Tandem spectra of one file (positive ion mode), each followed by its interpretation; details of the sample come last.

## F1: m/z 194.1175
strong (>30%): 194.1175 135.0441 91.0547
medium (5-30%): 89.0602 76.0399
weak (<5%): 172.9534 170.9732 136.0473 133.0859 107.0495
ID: The ion is C11H16NO2+. Confidence 1.00. It comes off at 108 s.
Fragment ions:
  m/z 76.0399 C2H6NO2+ (C9H10 lost)
  m/z 91.0547 C7H7+ (C4H9NO2 lost)
  m/z 107.0495 C7H7O+ (C4H9NO lost)
  m/z 135.0441 C8H7O2+ (C3H9N lost)
  m/z 194.1175 C11H16NO2+ (precursor)

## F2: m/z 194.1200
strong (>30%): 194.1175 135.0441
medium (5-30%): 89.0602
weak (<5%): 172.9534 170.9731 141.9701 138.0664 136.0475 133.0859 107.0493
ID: The ion is C11H16NO2+. Confidence 0.92. It comes off at 91 s.
Fragment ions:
  m/z 107.0493 C7H7O+ (C4H9NO lost)
  m/z 135.0441 C8H7O2+ (C3H9N lost)
  m/z 194.1175 C11H16NO2+ (precursor)

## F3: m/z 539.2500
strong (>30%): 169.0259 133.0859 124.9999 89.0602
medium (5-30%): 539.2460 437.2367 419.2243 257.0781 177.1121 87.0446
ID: Likely formula C20H43O14P ([M+H]+, ion C20H44O14P+). Likely class: Organic phosphoric acids and derivatives. Confidence 0.94. It comes off at 112 s.
Fragment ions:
  m/z 87.0446 C4H7O2+
  m/z 89.0602 C4H9O2+
  m/z 124.9999 C2H6O4P+
  m/z 169.0259 C4H10O5P+
  m/z 257.0781 C8H18O7P+
  m/z 437.2367 C20H37O10+ (H7O4P lost)
  m/z 539.2460 C20H44O14P+ (precursor)
Candidates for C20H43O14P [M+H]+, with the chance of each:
  O=P(O)(O)OCCOCCOCCOCCOCCOCCOCCOCCOCCOCCO (in silico) 9%
  O=P(O)(OCCOCCOCCOCCOCCO)OCCOCCOCCOCCOCCO (in silico) 8%
  none of these 83%

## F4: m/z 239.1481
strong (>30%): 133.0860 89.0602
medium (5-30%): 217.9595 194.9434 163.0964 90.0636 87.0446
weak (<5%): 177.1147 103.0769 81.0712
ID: The ion is C10H23O6+. May be an in-source fragment. Confidence 0.98. It comes off at 96 s.
Fragment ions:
  m/z 81.0712 C6H9+ (C4H14O6 lost)
  m/z 87.0446 C4H7O2+ (C6H16O4 lost)
  m/z 89.0602 C4H9O2+ (C6H14O4 lost)
  m/z 103.0769 C5H11O2+ (C5H12O4 lost)
  m/z 163.0964 C7H15O4+ (C3H8O2 lost)

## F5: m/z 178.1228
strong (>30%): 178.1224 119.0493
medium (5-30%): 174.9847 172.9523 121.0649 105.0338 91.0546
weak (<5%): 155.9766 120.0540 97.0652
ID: The ion is C11H16NO+. Confidence 1.00. It comes off at 99 s.
Fragment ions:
  m/z 91.0546 C7H7+ (C4H9NO lost)
  m/z 97.0652 C6H9O+ (C5H7N lost)
  m/z 105.0338 C7H5O+ (C4H11N lost)
  m/z 119.0493 C8H7O+ (C3H9N lost)
  m/z 121.0649 C8H9O+ (C3H7N lost)
  m/z 178.1224 C11H16NO+ (precursor)

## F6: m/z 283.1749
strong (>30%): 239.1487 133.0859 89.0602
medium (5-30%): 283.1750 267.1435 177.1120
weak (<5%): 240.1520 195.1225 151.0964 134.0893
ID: [M+H]+ of Hexaethylene glycol (C12H26O7); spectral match. O(CCO)CCOCCOCCOCCOCCO. Class: Organooxygen compounds. It comes off at 97 s.
Fragment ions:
  m/z 89.0602 C4H9O2+ (piece *CCOCCO)
  m/z 151.0964 C6H15O4+ (piece *OCCOCCOCCO)
  m/z 195.1225 C8H19O5+ (piece *OCCOCCOCCOCCO)
  m/z 239.1487 C10H23O6+ (C2H4O lost)
  m/z 283.1750 C12H27O7+ (precursor)

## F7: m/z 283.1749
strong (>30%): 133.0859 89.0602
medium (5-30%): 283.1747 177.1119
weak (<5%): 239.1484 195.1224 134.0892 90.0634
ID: Hexaethylene glycol, C12H26O7, [M+H]+, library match (level 2). SMILES OCCOCCOCCOCCOCCOCCO. Belongs to Organic oxygen compounds > Organooxygen compounds. It comes off at 92 s.
Fragment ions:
  m/z 89.0602 C4H9O2+ (piece *CCOCCO)
  m/z 195.1224 C8H19O5+ (piece *OCCOCCOCCOCCO)
  m/z 239.1484 C10H23O6+ (C2H4O lost)
  m/z 283.1747 C12H27O7+ (precursor)

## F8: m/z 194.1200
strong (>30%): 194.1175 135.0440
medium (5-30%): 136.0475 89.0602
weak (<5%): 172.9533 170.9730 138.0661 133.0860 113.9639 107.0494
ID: The ion is C11H16NO2+. Confidence 0.92. It comes off at 97 s.
Fragment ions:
  m/z 107.0494 C7H7O+ (C4H9NO lost)
  m/z 135.0440 C8H7O2+ (C3H9N lost)
  m/z 194.1175 C11H16NO2+ (precursor)

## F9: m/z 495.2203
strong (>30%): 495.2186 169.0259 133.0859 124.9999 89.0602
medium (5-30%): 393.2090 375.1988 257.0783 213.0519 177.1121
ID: Likely formula C18H39O13P ([M+H]+, ion C18H40O13P+). Likely class: Organic phosphoric acids and derivatives. Confidence 0.97. It comes off at 100 s.
Fragment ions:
  m/z 89.0602 C4H9O2+
  m/z 124.9999 C2H6O4P+
  m/z 169.0259 C4H10O5P+
  m/z 213.0519 C6H14O6P+
  m/z 257.0783 C8H18O7P+
  m/z 495.2186 C18H40O13P+ (precursor)
Candidates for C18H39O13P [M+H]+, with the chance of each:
  O=P(O)(O)OCCOCCOCCOCCOCCOCCOCCOCCOCCO (in silico) 19%
  tris[2-[2-(2-hydroxyethoxy)ethoxy]ethyl] phosphate, O=P(OCCOCCOCCO)(OCCOCCOCCO)OCCOCCOCCO 5%
  none of these 76%

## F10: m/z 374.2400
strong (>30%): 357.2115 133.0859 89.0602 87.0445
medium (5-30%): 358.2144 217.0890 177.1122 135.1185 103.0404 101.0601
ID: Likely formula C15H32O9 ([M+NH4]+, ion C15H36NO9+). Likely class: Glycerolipids. Confidence 0.96. It comes off at 98 s.
Fragment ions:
  m/z 87.0445 C4H7O2+
  m/z 89.0602 C4H9O2+
  m/z 101.0601 C5H9O2+
  m/z 103.0404 C4H7O3+
  m/z 135.1185 C10H15+
  m/z 357.2115 C15H33O9+ (NH3 lost)

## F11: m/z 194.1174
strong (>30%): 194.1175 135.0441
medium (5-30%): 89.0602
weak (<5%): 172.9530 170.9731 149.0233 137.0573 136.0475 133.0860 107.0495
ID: The ion is C11H16NO2+. Confidence 0.99. It comes off at 86 s.
Fragment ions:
  m/z 107.0495 C7H7O+ (C4H9NO lost)
  m/z 135.0441 C8H7O2+ (C3H9N lost)
  m/z 194.1175 C11H16NO2+ (precursor)

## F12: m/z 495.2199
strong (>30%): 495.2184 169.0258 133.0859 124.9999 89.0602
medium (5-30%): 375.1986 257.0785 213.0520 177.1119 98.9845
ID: Likely formula C18H39O13P ([M+H]+, ion C18H40O13P+). Likely class: Organic phosphoric acids and derivatives. Confidence 0.98. It comes off at 106 s.
Fragment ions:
  m/z 89.0602 C4H9O2+
  m/z 98.9845 H4O4P+
  m/z 124.9999 C2H6O4P+
  m/z 169.0258 C4H10O5P+
  m/z 213.0520 C6H14O6P+
  m/z 257.0785 C8H18O7P+
  m/z 495.2184 C18H40O13P+ (precursor)
Candidates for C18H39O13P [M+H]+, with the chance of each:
  O=P(O)(O)OCCOCCOCCOCCOCCOCCOCCOCCOCCO (in silico) 19%
  tris[2-[2-(2-hydroxyethoxy)ethoxy]ethyl] phosphate, O=P(OCCOCCOCCO)(OCCOCCOCCO)OCCOCCOCCO 5%
  none of these 76%

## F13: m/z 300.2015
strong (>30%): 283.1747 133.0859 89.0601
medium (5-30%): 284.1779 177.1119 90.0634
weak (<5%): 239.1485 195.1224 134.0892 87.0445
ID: Hexaethylene glycol, OCCOCCOCCOCCOCCOCCO; C12H26O7, [M+NH4]+. No standard was run. Likely class: Organooxygen compounds. Confidence 0.94. It comes off at 84 s.
Fragment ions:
  m/z 89.0601 C4H9O2+ (piece *CCOCCO)
  m/z 283.1747 C12H27O7+ (NH3 lost)
Candidates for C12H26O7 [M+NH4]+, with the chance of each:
  Hexaethylene glycol, OCCOCCOCCOCCOCCOCCO 94%
  none of these 6%

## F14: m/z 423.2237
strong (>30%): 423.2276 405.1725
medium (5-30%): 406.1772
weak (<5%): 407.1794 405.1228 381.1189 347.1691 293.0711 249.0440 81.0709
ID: Unassigned. It comes off at 115 s.

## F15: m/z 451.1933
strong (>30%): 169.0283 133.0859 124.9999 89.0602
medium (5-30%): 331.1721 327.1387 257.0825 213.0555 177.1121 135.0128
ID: Likely formula C16H35O12P ([M+H]+, ion C16H36O12P+). Likely class: Organic phosphoric acids and derivatives. Confidence 0.92. It comes off at 88 s.
Fragment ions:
  m/z 89.0602 C4H9O2+
  m/z 124.9999 C2H6O4P+
  m/z 213.0555 C13H9O3+
Candidates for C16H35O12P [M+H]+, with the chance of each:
  O=P(O)(O)OCCOCCOCCOCCOCCOCCOCCOCCO (in silico) 10%
  O=P(O)(OCCOCCOCCOCCO)OCCOCCOCCOCCO (in silico) 6%
  none of these 84%

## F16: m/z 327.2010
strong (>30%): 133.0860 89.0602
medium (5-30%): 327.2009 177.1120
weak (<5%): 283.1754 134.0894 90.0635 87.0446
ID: The ion is C14H31O8+. Likely class: Organooxygen compounds. Confidence 1.00. It comes off at 110 s.
Fragment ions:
  m/z 89.0602 C4H9O2+
  m/z 327.2009 C14H31O8+ (precursor)

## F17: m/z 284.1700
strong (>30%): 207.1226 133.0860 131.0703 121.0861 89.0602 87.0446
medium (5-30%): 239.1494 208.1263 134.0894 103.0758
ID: Likely formula C11H22O7 ([M+NH4]+, ion C11H26NO7+). Confidence 0.99. It comes off at 113 s.
Fragment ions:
  m/z 87.0446 C4H7O2+ (C7H19NO5 lost)
  m/z 89.0602 C4H9O2+ (C7H17NO5 lost)
  m/z 103.0758 C5H11O2+ (C6H15NO5 lost)
  m/z 121.0861 C5H13O3+ (C6H13NO4 lost)
  m/z 131.0703 C6H11O3+ (C5H15NO4 lost)
  m/z 207.1226 C9H19O5+ (C2H7NO2 lost)
  m/z 239.1494 C10H23O6+ (CH3NO lost)
Candidates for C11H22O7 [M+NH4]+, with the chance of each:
  O=COCCOCCOCCOCCOCCO (in silico) 14%
  1,4,7,10,13-pentaoxacyclopentadec-2-yloxymethanol, OCOC1COCCOCCOCCOCCO1 3%
  none of these 83%

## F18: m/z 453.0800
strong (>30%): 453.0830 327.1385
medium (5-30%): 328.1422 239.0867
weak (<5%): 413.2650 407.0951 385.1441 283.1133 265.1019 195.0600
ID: Unassigned. It comes off at 106 s.

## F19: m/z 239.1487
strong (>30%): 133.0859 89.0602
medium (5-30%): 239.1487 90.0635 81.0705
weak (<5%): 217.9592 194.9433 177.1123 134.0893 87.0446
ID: The ion is C10H23O6+. Likely class: Organooxygen compounds. May be an in-source fragment. Confidence 1.00. It comes off at 102 s.
Fragment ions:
  m/z 81.0705 C6H9+ (C4H14O6 lost)
  m/z 87.0446 C4H7O2+ (C6H16O4 lost)
  m/z 89.0602 C4H9O2+ (C6H14O4 lost)
  m/z 239.1487 C10H23O6+ (precursor)

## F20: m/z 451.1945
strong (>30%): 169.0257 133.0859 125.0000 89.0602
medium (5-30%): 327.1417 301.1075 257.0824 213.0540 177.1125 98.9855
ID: Unassigned. It comes off at 82 s.

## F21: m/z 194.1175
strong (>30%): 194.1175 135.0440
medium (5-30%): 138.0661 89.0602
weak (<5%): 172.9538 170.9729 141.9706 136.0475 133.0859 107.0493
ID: The ion is C11H16NO2+. Confidence 0.99. It comes off at 103 s.
Fragment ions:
  m/z 107.0493 C7H7O+ (C4H9NO lost)
  m/z 135.0440 C8H7O2+ (C3H9N lost)
  m/z 194.1175 C11H16NO2+ (precursor)

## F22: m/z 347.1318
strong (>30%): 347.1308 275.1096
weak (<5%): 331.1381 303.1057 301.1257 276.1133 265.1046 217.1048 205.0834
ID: Likely formula C13H24O9 ([M+Na]+, ion C13H24NaO9+). Likely class: Carboxylic acids and derivatives. Confidence 0.95. It comes off at 116 s.
Fragment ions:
  m/z 217.1048 C8H18NaO5+ (C5H6O4 lost)
  m/z 275.1096 C10H20NaO7+ (C3H4O2 lost)
  m/z 303.1057 C11H20NaO8+ (C2H4O lost)
  m/z 347.1308 C13H24NaO9+ (precursor)
Candidates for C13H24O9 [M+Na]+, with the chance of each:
  CC(OCCOCCOCCOCCOCC(=O)O)C(=O)O (in silico) 6%
  COC(=O)COCCOCCOCCOCCOCC(=O)O 4%
  none of these 90%

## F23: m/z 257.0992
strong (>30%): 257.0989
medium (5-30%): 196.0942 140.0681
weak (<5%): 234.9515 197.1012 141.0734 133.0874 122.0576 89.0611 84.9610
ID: Not annotated. It comes off at 85 s.

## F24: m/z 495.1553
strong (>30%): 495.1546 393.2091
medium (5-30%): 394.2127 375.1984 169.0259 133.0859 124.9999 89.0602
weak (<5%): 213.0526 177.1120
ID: Unknown. It comes off at 97 s.

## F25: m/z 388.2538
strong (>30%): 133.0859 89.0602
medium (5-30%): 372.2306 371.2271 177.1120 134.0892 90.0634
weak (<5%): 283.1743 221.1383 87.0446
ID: Octaethylene glycol, OCCOCCOCCOCCOCCOCCOCCOCCO; C16H34O9, [M+NH4]+. No standard was run. Likely class: Organooxygen compounds. Confidence 0.90. It comes off at 118 s.
Fragment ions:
  m/z 89.0602 C4H9O2+ (piece *CCOCCO)
  m/z 371.2271 C16H35O9+ (NH3 lost)
Candidates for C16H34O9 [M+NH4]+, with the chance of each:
  Octaethylene glycol, OCCOCCOCCOCCOCCOCCOCCOCCO 90%
  none of these 10%

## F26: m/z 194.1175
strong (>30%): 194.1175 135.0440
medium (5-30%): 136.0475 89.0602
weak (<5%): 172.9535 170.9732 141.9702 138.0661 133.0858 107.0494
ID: The ion is C11H16NO2+. Confidence 0.99. It comes off at 80 s.
Fragment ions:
  m/z 107.0494 C7H7O+ (C4H9NO lost)
  m/z 135.0440 C8H7O2+ (C3H9N lost)
  m/z 194.1175 C11H16NO2+ (precursor)

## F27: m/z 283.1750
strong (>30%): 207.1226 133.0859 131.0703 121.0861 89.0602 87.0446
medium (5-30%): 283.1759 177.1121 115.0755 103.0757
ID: Formula C12H26O7, ion [M+H]+. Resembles Hexaethylene glycol (OCCOCCOCCOCCOCCOCCO) but not peak for peak; possibly an isomer. Compound class: Organic oxygen compounds > Organooxygen compounds. It comes off at 114 s.
Fragment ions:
  m/z 87.0446 C4H7O2+ (C8H20O5 lost)
  m/z 89.0602 C4H9O2+ (C8H18O5 lost)
  m/z 131.0703 C6H11O3+ (C6H16O4 lost)
  m/z 207.1226 C9H19O5+ (C3H8O2 lost)
  m/z 283.1759 C12H27O7+ (precursor)

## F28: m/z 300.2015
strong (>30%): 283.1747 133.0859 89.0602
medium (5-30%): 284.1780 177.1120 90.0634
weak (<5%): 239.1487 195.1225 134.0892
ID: Hexaethylene glycol, OCCOCCOCCOCCOCCOCCO; C12H26O7, [M+NH4]+. No standard was run. Likely class: Organooxygen compounds. Confidence 0.94. It comes off at 89 s.
Fragment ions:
  m/z 89.0602 C4H9O2+ (piece *CCOCCO)
  m/z 283.1747 C12H27O7+ (NH3 lost)
Candidates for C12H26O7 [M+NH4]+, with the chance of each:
  Hexaethylene glycol, OCCOCCOCCOCCOCCOCCO 94%
  none of these 6%

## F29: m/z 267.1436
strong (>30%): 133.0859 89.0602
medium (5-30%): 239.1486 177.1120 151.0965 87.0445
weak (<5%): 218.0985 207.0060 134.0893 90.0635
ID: Likely formula C11H22O7 ([M+H]+, ion C11H23O7+). Confidence 0.95. It comes off at 99 s.
Fragment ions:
  m/z 87.0445 C4H7O2+ (C7H16O5 lost)
  m/z 89.0602 C4H9O2+ (C7H14O5 lost)
  m/z 151.0965 C6H15O4+ (C5H8O3 lost)
  m/z 239.1486 C10H23O6+ (CO lost)
Candidates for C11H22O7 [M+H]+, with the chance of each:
  O=COCCOCCOCCOCCOCCO (in silico) 20%
  none of these 80%

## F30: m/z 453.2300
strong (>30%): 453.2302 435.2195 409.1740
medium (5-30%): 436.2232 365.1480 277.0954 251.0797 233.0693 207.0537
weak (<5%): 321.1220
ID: No annotation. It comes off at 118 s.

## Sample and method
Sample origin: Homo sapiens
Acquired on: Q Exactive
Preparation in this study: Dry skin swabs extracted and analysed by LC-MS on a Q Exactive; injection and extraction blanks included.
Sample: clinical group: post rupture; material: skin swab, left hip (dry swab); time: 6 days since placement
Project: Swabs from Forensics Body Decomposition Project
Keywords: Corpse, Swab, Decomposition
MassIVE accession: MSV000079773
